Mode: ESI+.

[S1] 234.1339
57.0704 / 0.13 <C4H9+>, 73.0287 / 1.00 <C3H5O2+>, 83.0494 / 0.10 <C5H7O+>, 97.0649 / 0.12 <C6H9O+>, 101.0599 / 0.15 <C5H9O2+>, 111.0442 / 0.16 <C6H7O2+>, 116.0707 / 0.10, 155.0702 / 0.34 <C8H11O3+>, 173.0809 / 0.36 <C8H13O4+>, 179.0704 / 0.10, 188.0918 / 0.48 <C8H14NO4+>, 199.0960 / 0.12 <C10H15O4+>, 217.1074 / 0.82 <C10H17O5+>, 218.1107 / 0.09
Assignment: The ion is C10H20NO5+. (p = 1.00). Retention time: 4.1 min.

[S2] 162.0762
55.0547 / 0.06 <C4H7+>, 57.0704 / 0.07 <C4H9+>, 70.0655 / 0.09 <C4H8N+>, 72.0448 / 0.10 <C3H6NO+>, 73.0288 / 0.40 <C3H5O2+>, 84.9600 / 0.04, 88.0759 / 0.08 <C4H10NO+>, 89.0598 / 0.11 <C4H9O2+>, 116.0707 / 1.00 <C5H10NO2+>, 117.0740 / 0.07, 144.0658 / 0.07 <C6H10NO3+>
Assignment: Likely formula C6H11NO4 ([M+H]+, ion C6H12NO4+). (p = 0.88). Retention time: 3.9 min.

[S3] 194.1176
58.0657 / 0.14 <C3H8N+>, 59.0497 / 0.07 <C3H7O+>, 73.0287 / 0.08 <C3H5O2+>, 89.0598 / 0.25, 93.0700 / 0.06 <C7H9+>, 130.0171 / 0.07, 135.0442 / 0.45 <C8H7O2+>, 135.1168 / 0.10 <C10H15+>, 136.0477 / 0.04, 137.0964 / 0.05 <C9H13O+>, 138.0663 / 0.11, 149.0965 / 0.06 <C10H13O+>, 149.9614 / 0.05, 194.1177 / 1.00 <C11H16NO2+ (precursor)>
Assignment: The ion is C11H16NO2+. (p = 0.99). Retention time: 4.8 min.
Structure candidates, most likely first: 0.22 (3-carboxyphenyl)methyl-trimethylazanium, C[N+](C)(C)Cc1cccc(C(=O)O)c1 as [M]+ | 0.17 (4-carboxyphenyl)methyl-trimethylazanium, C[N+](C)(C)Cc1ccc(C(=O)O)cc1 as [M]+ | 0.11 1,3-Benzodioxolylbutanamine, CCC(N)Cc1ccc2c(c1)OCO2 as [M+H]+ | 0.03 C[N+](C)(C)CC(=O)c1ccc(O)cc1 as [M]+ (in silico) | 0.47 not listed

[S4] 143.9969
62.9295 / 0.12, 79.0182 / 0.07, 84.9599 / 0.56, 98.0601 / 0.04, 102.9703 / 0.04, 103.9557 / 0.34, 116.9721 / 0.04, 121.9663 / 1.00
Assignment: Unknown. Retention time: 4.5 min.

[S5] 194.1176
58.0657 / 0.14 <C3H8N+>, 59.0497 / 0.10 <C3H7O+>, 89.0598 / 0.25, 130.0171 / 0.07, 133.0861 / 0.06, 135.0442 / 0.50 <C8H7O2+>, 135.1172 / 0.05 <C10H15+>, 136.0475 / 0.06, 137.0963 / 0.06 <C9H13O+>, 138.0664 / 0.26, 149.0600 / 0.07 <C9H9O2+>, 149.0964 / 0.08 <C10H13O+>, 172.9777 / 0.06, 194.1177 / 1.00 <C11H16NO2+ (precursor)>
Assignment: The ion is C11H16NO2+. (p = 0.99). Retention time: 3.7 min.
Structure candidates, most likely first: 0.22 (3-carboxyphenyl)methyl-trimethylazanium, C[N+](C)(C)Cc1cccc(C(=O)O)c1 as [M]+ | 0.17 (4-carboxyphenyl)methyl-trimethylazanium, C[N+](C)(C)Cc1ccc(C(=O)O)cc1 as [M]+ | 0.11 1,3-Benzodioxolylbutanamine, CCC(N)Cc1ccc2c(c1)OCO2 as [M+H]+ | 0.03 C[N+](C)(C)CC(=O)c1ccc(O)cc1 as [M]+ (in silico) | 0.47 not listed

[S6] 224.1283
58.0656 / 0.16 <C3H8N+>, 60.0813 / 0.10 <C3H10N+>, 79.0545 / 0.13 <C6H7+>, 93.0700 / 0.30 <C7H9+>, 100.1122 / 0.23 <C6H14N+>, 113.9638 / 0.15, 121.0649 / 0.17 <C8H9O+>, 141.9589 / 0.19, 149.0235 / 0.10, 155.9747 / 0.10, 159.9692 / 0.09, 165.0549 / 0.32 <C9H9O3+>, 200.9721 / 0.08, 224.1284 / 1.00 <C12H18NO3+ (precursor)>
Assignment: The ion is C12H18NO3+. (p = 1.00). Retention time: 4.0 min.

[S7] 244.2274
55.0548 / 0.39 <C4H7+>, 69.0703 / 0.26 <C5H9+>, 73.0288 / 0.20 <C3H5O2+>, 83.0857 / 1.00 <C6H11+>, 95.0856 / 0.51 <C7H11+>, 109.1012 / 0.46 <C8H13+>, 121.1012 / 0.31 <C9H13+>, 123.1168 / 0.24 <C9H15+>, 135.1169 / 0.23, 149.1328 / 0.21 <C11H17+>, 151.1482 / 0.33 <C11H19+>, 169.0859 / 0.14, 191.1795 / 0.70 <C14H23+>, 227.2008 / 0.67 <C14H27O2+>
Assignment: The ion is C14H30NO2+. (p = 1.00). Retention time: 4.6 min.

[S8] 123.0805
56.9653 / 0.11, 67.0545 / 0.05 <C5H7+>, 79.0182 / 0.54 <C5H3O+>, 79.0545 / 0.08 <C6H7+>, 81.0701 / 0.09 <C6H9+>, 82.0655 / 0.06, 83.0606 / 0.07, 88.0232 / 0.20, 89.0598 / 0.17, 95.0603 / 0.05, 95.0857 / 0.12 <C7H11+>, 96.0445 / 0.19, 96.0807 / 0.04, 123.0806 / 1.00 <C8H11O+ (precursor)>
Assignment: Likely formula C8H10O ([M+H]+, ion C8H11O+). (p = 0.94). Retention time: 3.9 min.

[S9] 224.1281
58.0656 / 0.12 <C3H8N+>, 79.0545 / 0.10 <C6H7+>, 93.0701 / 0.33 <C7H9+>, 109.1012 / 0.10 <C8H13+>, 113.9638 / 0.15, 121.0648 / 0.16 <C8H9O+>, 121.1012 / 0.09 <C9H13+>, 141.9586 / 0.12, 149.0236 / 0.22, 149.1328 / 0.24 <C11H17+>, 155.9749 / 0.12, 159.9695 / 0.10, 165.0549 / 0.32 <C9H9O3+>, 224.1284 / 1.00 <C12H18NO3+ (precursor)>
Assignment: The ion is C12H18NO3+. (p = 0.93). Retention time: 3.7 min.

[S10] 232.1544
69.0703 / 0.08 <C5H9+>, 79.0545 / 0.10 <C6H7+>, 95.0857 / 0.20 <C7H11+>, 97.0649 / 1.00 <C6H9O+>, 99.0441 / 0.35 <C5H7O2+>, 101.0599 / 0.17 <C5H9O2+>, 109.1013 / 0.15 <C8H13+>, 123.0804 / 0.21 <C8H11O+>, 137.0962 / 0.13 <C9H13O+>, 155.1070 / 0.12 <C9H15O2+>, 157.0862 / 0.08 <C8H13O3+>, 173.0811 / 0.11 <C8H13O4+>, 173.1175 / 0.09 <C9H17O3+>, 217.1073 / 0.26
Assignment: The ion is C11H22NO4+. (p = 1.00). Retention time: 2.9 min.

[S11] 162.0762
55.0548 / 0.06 <C4H7+>, 57.0704 / 0.07 <C4H9+>, 70.0655 / 0.10 <C4H8N+>, 72.0447 / 0.09 <C3H6NO+>, 73.0288 / 0.36 <C3H5O2+>, 84.9600 / 0.06, 88.0759 / 0.07 <C4H10NO+>, 89.0599 / 0.09 <C4H9O2+>, 105.0337 / 0.08, 116.0708 / 1.00 <C5H10NO2+>, 117.0739 / 0.06, 144.0656 / 0.04 <C6H10NO3+>
Assignment: Likely formula C6H11NO4 ([M+H]+, ion C6H12NO4+). (p = 0.86). Retention time: 3.7 min.

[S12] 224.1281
58.0657 / 0.17 <C3H8N+>, 84.9598 / 0.08, 91.0544 / 0.11 <C7H7+>, 93.0700 / 0.39 <C7H9+>, 113.9638 / 0.19, 121.0648 / 0.15 <C8H9O+>, 141.9588 / 0.23, 149.0236 / 0.28, 155.9748 / 0.09, 159.9694 / 0.10, 161.9697 / 0.09, 165.0549 / 0.37 <C9H9O3+>, 200.9726 / 0.11, 224.1284 / 1.00 <C12H18NO3+ (precursor)>
Assignment: The ion is C12H18NO3+. (p = 0.93). Retention time: 4.2 min.

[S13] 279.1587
57.0704 / 0.18 <C4H9+>, 69.0702 / 0.04 <C5H9+>, 80.9481 / 0.31, 82.9451 / 0.18, 90.9768 / 0.06, 115.0753 / 0.04 <C6H11O2+>, 121.1012 / 0.06 <C9H13+>, 149.0235 / 1.00 <C8H5O3+>, 150.0268 / 0.10, 183.1165 / 0.04 <C14H15+>, 207.1355 / 0.05, 219.0568 / 0.11, 279.1578 / 0.08 <C16H23O4+ (precursor)>
Assignment: Likely formula C16H22O4 ([M+H]+, ion C16H23O4+). Likely class: Benzene and substituted derivatives. (p = 0.90). Retention time: 3.9 min.
Structure candidates for C16H22O4 [M+H]+, most likely first: 0.13 Dibutyl phthalate, CCCCOC(=O)c1ccccc1C(=O)OCCCC | 0.05 Diisobutyl phthalate, CC(C)COC(=O)c1ccccc1C(=O)OCC(C)C | 0.04 O=C1CCC2(CC1)OOC1(O2)C2CC3CC(C2)CC1C3 | 0.03 MEHP, CCCCC(CC)COC(=O)c1ccccc1C(=O)O | 0.75 not listed

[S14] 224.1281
58.0656 / 0.13 <C3H8N+>, 60.0813 / 0.11 <C3H10N+>, 93.0700 / 0.41 <C7H9+>, 113.9638 / 0.29, 114.9563 / 0.10, 121.0649 / 0.18 <C8H9O+>, 141.9588 / 0.34, 149.0233 / 0.13, 155.9747 / 0.13, 159.9692 / 0.18, 161.9697 / 0.11, 165.0548 / 0.47 <C9H9O3+>, 200.9726 / 0.11, 224.1283 / 1.00 <C12H18NO3+ (precursor)>
Assignment: The ion is C12H18NO3+. (p = 1.00). Retention time: 4.6 min.

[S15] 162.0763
57.0704 / 0.07 <C4H9+>, 70.0655 / 0.05 <C4H8N+>, 72.0447 / 0.11 <C3H6NO+>, 73.0287 / 0.34 <C3H5O2+>, 84.9598 / 0.08, 88.0758 / 0.06 <C4H10NO+>, 89.0598 / 0.09 <C4H9O2+>, 116.0707 / 1.00 <C5H10NO2+>, 117.0741 / 0.06, 144.0654 / 0.05 <C6H10NO3+>
Assignment: Likely formula C6H11NO4 ([M+H]+, ion C6H12NO4+). (p = 0.88). Retention time: 3.3 min.

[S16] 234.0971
57.0704 / 0.08 <C4H9+>, 73.0288 / 1.00 <C3H5O2+>, 97.0648 / 0.11 <C6H9O+>, 101.0598 / 0.17 <C5H9O2+>, 111.0441 / 0.17 <C6H7O2+>, 116.0707 / 0.08 <C5H10NO2+>, 155.0704 / 0.24 <C8H11O3+>, 165.9113 / 0.07, 173.0812 / 0.30 <C8H13O4+>, 175.0752 / 0.09, 188.0918 / 0.57 <C8H14NO4+>, 217.1073 / 0.87, 218.1103 / 0.11, 234.0970 / 0.22 <C9H16NO6+ (precursor)>
Assignment: The ion is C9H16NO6+. (p = 0.97). Retention time: 4.1 min.
Structure candidates for C9H15NO6 [M+H]+, most likely first: 0.16 2-[bis(2-formyloxyethyl)amino]ethyl formate, O=COCCN(CCOC=O)CCOC=O | 0.04 2-[(1-carboxy-2-methylpropyl)amino]butanedioic acid, CC(C)C(NC(CC(=O)O)C(=O)O)C(=O)O | 0.03 2-[[(1S)-1-carboxyethyl]amino]hexanedioic acid, CC(NC(CCCC(=O)O)C(=O)O)C(=O)O | 0.77 not listed

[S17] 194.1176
58.0657 / 0.15 <C3H8N+>, 73.0288 / 0.04 <C3H5O2+>, 89.0598 / 0.19, 93.0699 / 0.04 <C7H9+>, 130.0171 / 0.06, 131.9508 / 0.05, 133.0859 / 0.08, 135.0441 / 0.45 <C8H7O2+>, 135.1170 / 0.09 <C10H15+>, 138.0663 / 0.16, 172.9778 / 0.07, 177.0914 / 0.04 <C11H13O2+>, 177.1276 / 0.04, 194.1177 / 1.00 <C11H16NO2+ (precursor)>
Assignment: The ion is C11H16NO2+. (p = 0.99). Retention time: 4.3 min.
Structure candidates, most likely first: 0.22 (3-carboxyphenyl)methyl-trimethylazanium, C[N+](C)(C)Cc1cccc(C(=O)O)c1 as [M]+ | 0.17 (4-carboxyphenyl)methyl-trimethylazanium, C[N+](C)(C)Cc1ccc(C(=O)O)cc1 as [M]+ | 0.11 1,3-Benzodioxolylbutanamine, CCC(N)Cc1ccc2c(c1)OCO2 as [M+H]+ | 0.03 C[N+](C)(C)CC(=O)c1ccc(O)cc1 as [M]+ (in silico) | 0.47 not listed

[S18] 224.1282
58.0657 / 0.11 <C3H8N+>, 79.0545 / 0.09 <C6H7+>, 91.0542 / 0.09 <C7H7+>, 93.0700 / 0.23 <C7H9+>, 107.0855 / 0.09 <C8H11+>, 113.9637 / 0.17, 121.0648 / 0.23 <C8H9O+>, 141.9586 / 0.18, 149.0235 / 0.11, 159.9692 / 0.11, 165.0546 / 0.32 <C9H9O3+>, 200.9725 / 0.10, 207.1380 / 0.09, 224.1284 / 1.00 <C12H18NO3+ (precursor)>
Assignment: The ion is C12H18NO3+. (p = 1.00). Retention time: 3.5 min.

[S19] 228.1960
55.0548 / 0.18 <C4H7+>, 67.0546 / 0.34 <C5H7+>, 69.0703 / 0.24 <C5H9+>, 81.0701 / 0.53 <C6H9+>, 83.0857 / 0.38 <C6H11+>, 95.0856 / 1.00 <C7H11+>, 97.1013 / 0.27 <C7H13+>, 109.1013 / 0.71 <C8H13+>, 119.0856 / 0.24 <C9H11+>, 133.1013 / 0.25 <C10H13+>, 137.0963 / 0.16, 147.1168 / 0.19 <C11H15+>, 175.1484 / 0.69 <C13H19+>, 193.1588 / 0.31 <C13H21O+>
Assignment: The ion is C13H26NO2+. (p = 1.00). Retention time: 3.8 min.

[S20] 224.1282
58.0656 / 0.15 <C3H8N+>, 79.0544 / 0.13 <C6H7+>, 84.9599 / 0.12, 93.0701 / 0.32 <C7H9+>, 95.0856 / 0.09 <C7H11+>, 113.9639 / 0.21, 121.0651 / 0.20 <C8H9O+>, 141.9588 / 0.31, 149.0237 / 0.11, 159.9693 / 0.14, 162.0074 / 0.09, 165.0548 / 0.34 <C9H9O3+>, 200.9726 / 0.10, 224.1284 / 1.00 <C12H18NO3+ (precursor)>
Assignment: The ion is C12H18NO3+. (p = 1.00). Retention time: 4.4 min.

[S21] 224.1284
58.0656 / 0.12 <C3H8N+>, 60.0813 / 0.08 <C3H10N+>, 91.0544 / 0.11 <C7H7+>, 93.0701 / 0.37 <C7H9+>, 95.0856 / 0.08 <C7H11+>, 113.9638 / 0.14, 121.0649 / 0.18 <C8H9O+>, 121.1013 / 0.09 <C9H13+>, 141.9587 / 0.17, 149.0234 / 0.20, 155.9750 / 0.08, 159.9693 / 0.09, 165.0549 / 0.36 <C9H9O3+>, 224.1284 / 1.00 <C12H18NO3+ (precursor)>
Assignment: The ion is C12H18NO3+. (p = 0.93). Retention time: 3.9 min.

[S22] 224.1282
58.0657 / 0.17 <C3H8N+>, 60.0813 / 0.08 <C3H10N+>, 73.0651 / 0.10 <C4H9O+>, 79.0545 / 0.14 <C6H7+>, 93.0700 / 0.34 <C7H9+>, 113.9640 / 0.15, 121.0649 / 0.23 <C8H9O+>, 133.1012 / 0.09 <C10H13+>, 141.9588 / 0.18, 149.0236 / 0.21, 162.0078 / 0.07, 165.0548 / 0.33 <C9H9O3+>, 200.9720 / 0.08, 224.1283 / 1.00 <C12H18NO3+ (precursor)>
Assignment: The ion is C12H18NO3+. (p = 0.93). Retention time: 3.1 min.

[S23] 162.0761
57.0704 / 0.06 <C4H9+>, 70.0655 / 0.10 <C4H8N+>, 72.0448 / 0.09 <C3H6NO+>, 73.0288 / 0.38 <C3H5O2+>, 88.0759 / 0.07 <C4H10NO+>, 89.0598 / 0.07 <C4H9O2+>, 116.0707 / 1.00 <C5H10NO2+>, 117.0740 / 0.05
Assignment: Likely formula C6H11NO4 ([M+H]+, ion C6H12NO4+). (p = 0.89). Retention time: 4.0 min.

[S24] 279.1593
57.0704 / 0.13 <C4H9+>, 80.9481 / 0.34, 82.9452 / 0.15, 90.9767 / 0.08, 101.0599 / 0.05 <C5H9O2+>, 137.0958 / 0.04 <C9H13O+>, 149.0235 / 1.00 <C8H5O3+>, 150.0268 / 0.10, 219.0572 / 0.06, 279.1573 / 0.07 <C16H23O4+ (precursor)>
Assignment: Likely formula C16H22O4 ([M+H]+, ion C16H23O4+). Likely class: Benzene and substituted derivatives. (p = 0.96). Retention time: 3.7 min.
Structure candidates for C16H22O4 [M+H]+, most likely first: 0.30 Dibutyl phthalate, CCCCOC(=O)c1ccccc1C(=O)OCCCC | 0.06 Diisobutyl phthalate, CC(C)COC(=O)c1ccccc1C(=O)OCC(C)C | 0.64 not listed

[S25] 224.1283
58.0657 / 0.14 <C3H8N+>, 60.0812 / 0.09 <C3H10N+>, 79.0544 / 0.09 <C6H7+>, 93.0700 / 0.35 <C7H9+>, 113.9638 / 0.24, 121.0650 / 0.19 <C8H9O+>, 141.9589 / 0.26, 155.9751 / 0.11, 159.9693 / 0.13, 161.9698 / 0.12, 162.0074 / 0.09, 165.0548 / 0.34 <C9H9O3+>, 200.9724 / 0.12, 224.1284 / 1.00 <C12H18NO3+ (precursor)>
Assignment: The ion is C12H18NO3+. (p = 1.00). Retention time: 4.8 min.

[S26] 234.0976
57.0704 / 0.05 <C4H9+>, 73.0287 / 1.00 <C3H5O2+>, 97.0649 / 0.07 <C6H9O+>, 98.9190 / 0.07, 101.0598 / 0.08 <C5H9O2+>, 111.0443 / 0.14 <C6H7O2+>, 155.0706 / 0.11 <C8H11O3+>, 156.0741 / 0.05, 173.0810 / 0.15 <C8H13O4+>, 179.1066 / 0.08, 188.0919 / 0.42 <C8H14NO4+>, 189.1273 / 0.06, 217.1073 / 0.29, 234.0974 / 0.28 <C9H16NO6+ (precursor)>
Assignment: The ion is C9H16NO6+. (p = 0.97). Retention time: 4.7 min.
Structure candidates for C9H15NO6 [M+H]+, most likely first: 0.16 2-[bis(2-formyloxyethyl)amino]ethyl formate, O=COCCN(CCOC=O)CCOC=O | 0.04 2-[(1-carboxy-2-methylpropyl)amino]butanedioic acid, CC(C)C(NC(CC(=O)O)C(=O)O)C(=O)O | 0.03 2-[[(1S)-1-carboxyethyl]amino]hexanedioic acid, CC(NC(CCCC(=O)O)C(=O)O)C(=O)O | 0.77 not listed

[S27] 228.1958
67.0546 / 0.39 <C5H7+>, 69.0703 / 0.38 <C5H9+>, 81.0701 / 0.80 <C6H9+>, 83.0858 / 0.47 <C6H11+>, 95.0856 / 0.96 <C7H11+>, 100.1121 / 0.37, 109.1013 / 1.00 <C8H13+>, 119.0855 / 0.38 <C9H11+>, 121.1013 / 0.50 <C9H13+>, 123.0805 / 0.33 <C8H11O+>, 147.1170 / 0.63 <C11H15+>, 151.1119 / 0.48 <C10H15O+>, 175.1483 / 0.49 <C13H19+>, 195.1381 / 0.98
Assignment: The ion is C13H26NO2+. (p = 0.99). Retention time: 3.5 min.

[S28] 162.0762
70.0654 / 0.10 <C4H8N+>, 72.0447 / 0.11 <C3H6NO+>, 73.0287 / 0.47 <C3H5O2+>, 88.0757 / 0.09 <C4H10NO+>, 116.0707 / 1.00 <C5H10NO2+>, 117.0738 / 0.05
Assignment: Likely formula C6H11NO4 ([M+H]+, ion C6H12NO4+). Likely class: Carboxylic acids and derivatives. (p = 0.90). Retention time: 4.4 min.

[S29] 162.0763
55.0548 / 0.05 <C4H7+>, 57.0705 / 0.09 <C4H9+>, 70.0655 / 0.07 <C4H8N+>, 72.0448 / 0.09 <C3H6NO+>, 73.0287 / 0.21 <C3H5O2+>, 84.9599 / 0.12, 88.0759 / 0.09 <C4H10NO+>, 89.0597 / 0.16 <C4H9O2+>, 116.0706 / 1.00 <C5H10NO2+>, 117.0742 / 0.06, 140.0302 / 0.04
Assignment: Likely formula C6H11NO4 ([M+H]+, ion C6H12NO4+). Likely class: Carboxylic acids and derivatives. (p = 0.87). Retention time: 3.1 min.

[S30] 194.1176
58.0656 / 0.14 <C3H8N+>, 59.0496 / 0.11 <C3H7O+>, 73.0287 / 0.05 <C3H5O2+>, 89.0598 / 0.16, 93.0700 / 0.08 <C7H9+>, 107.0856 / 0.08 <C8H11+>, 130.0169 / 0.07, 135.0442 / 0.39 <C8H7O2+>, 135.0805 / 0.09 <C9H11O+>, 135.1167 / 0.06 <C10H15+>, 138.0663 / 0.33, 149.9616 / 0.06, 177.0909 / 0.08 <C11H13O2+>, 194.1177 / 1.00 <C11H16NO2+ (precursor)>
Assignment: The ion is C11H16NO2+. (p = 0.96). Retention time: 3.2 min.
Structure candidates, most likely first: 0.04 1,3-Benzodioxolylbutanamine, CCC(N)Cc1ccc2c(c1)OCO2 as [M+H]+ | 0.04 3,4-Methylenedioxy-N-methylamphetamine (MDMA), CNC(C)Cc1ccc2c(c1)OCO2 as [M+H]+ | 0.04 2,6-dimethylchroman-4-one, Cc1ccc2c(c1)C(=O)CC(C)O2 as [M+NH4]+ | 0.88 not listed

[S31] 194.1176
58.0656 / 0.13 <C3H8N+>, 59.0497 / 0.07 <C3H7O+>, 73.0288 / 0.04 <C3H5O2+>, 83.9302 / 0.04, 89.0598 / 0.17, 107.0857 / 0.04 <C8H11+>, 130.0170 / 0.07, 135.0441 / 0.48 <C8H7O2+>, 135.1169 / 0.05 <C10H15+>, 137.0962 / 0.06 <C9H13O+>, 138.0662 / 0.24, 149.0967 / 0.04 <C10H13O+>, 172.9777 / 0.04, 194.1177 / 1.00 <C11H16NO2+ (precursor)>
Assignment: The ion is C11H16NO2+. (p = 0.99). Retention time: 4.1 min.
Structure candidates, most likely first: 0.22 (3-carboxyphenyl)methyl-trimethylazanium, C[N+](C)(C)Cc1cccc(C(=O)O)c1 as [M]+ | 0.17 (4-carboxyphenyl)methyl-trimethylazanium, C[N+](C)(C)Cc1ccc(C(=O)O)cc1 as [M]+ | 0.11 1,3-Benzodioxolylbutanamine, CCC(N)Cc1ccc2c(c1)OCO2 as [M+H]+ | 0.03 C[N+](C)(C)CC(=O)c1ccc(O)cc1 as [M]+ (in silico) | 0.47 not listed

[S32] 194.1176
58.0657 / 0.12 <C3H8N+>, 59.0496 / 0.06 <C3H7O+>, 89.0598 / 0.23, 95.0856 / 0.06 <C7H11+>, 130.0167 / 0.06, 133.0862 / 0.06, 135.0442 / 0.49 <C8H7O2+>, 135.0806 / 0.04 <C9H11O+>, 135.1169 / 0.06 <C10H15+>, 138.0662 / 0.12, 149.0962 / 0.07 <C10H13O+>, 149.9618 / 0.05, 177.0912 / 0.05 <C11H13O2+>, 194.1177 / 1.00 <C11H16NO2+ (precursor)>
Assignment: The ion is C11H16NO2+. (p = 0.99). Retention time: 4.6 min.
Structure candidates, most likely first: 0.22 (3-carboxyphenyl)methyl-trimethylazanium, C[N+](C)(C)Cc1cccc(C(=O)O)c1 as [M]+ | 0.17 (4-carboxyphenyl)methyl-trimethylazanium, C[N+](C)(C)Cc1ccc(C(=O)O)cc1 as [M]+ | 0.11 1,3-Benzodioxolylbutanamine, CCC(N)Cc1ccc2c(c1)OCO2 as [M+H]+ | 0.03 C[N+](C)(C)CC(=O)c1ccc(O)cc1 as [M]+ (in silico) | 0.47 not listed

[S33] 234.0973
57.0704 / 0.11 <C4H9+>, 73.0288 / 1.00 <C3H5O2+>, 84.0179 / 0.06, 97.0648 / 0.07 <C6H9O+>, 101.0597 / 0.09 <C5H9O2+>, 111.0443 / 0.11 <C6H7O2+>, 113.0596 / 0.08 <C6H9O2+>, 155.0705 / 0.18 <C8H11O3+>, 173.0811 / 0.27 <C8H13O4+>, 179.0706 / 0.11, 188.0919 / 0.37 <C8H14NO4+>, 206.1478 / 0.06, 217.1073 / 0.62, 234.0977 / 0.19 <C9H16NO6+ (precursor)>
Assignment: The ion is C9H16NO6+. (p = 0.97). Retention time: 4.3 min.
Structure candidates for C9H15NO6 [M+H]+, most likely first: 0.16 2-[bis(2-formyloxyethyl)amino]ethyl formate, O=COCCN(CCOC=O)CCOC=O | 0.04 2-[(1-carboxy-2-methylpropyl)amino]butanedioic acid, CC(C)C(NC(CC(=O)O)C(=O)O)C(=O)O | 0.03 2-[[(1S)-1-carboxyethyl]amino]hexanedioic acid, CC(NC(CCCC(=O)O)C(=O)O)C(=O)O | 0.77 not listed

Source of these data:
Mass spectrometer: Q Exactive
Method: no injection blank
Run type: blank
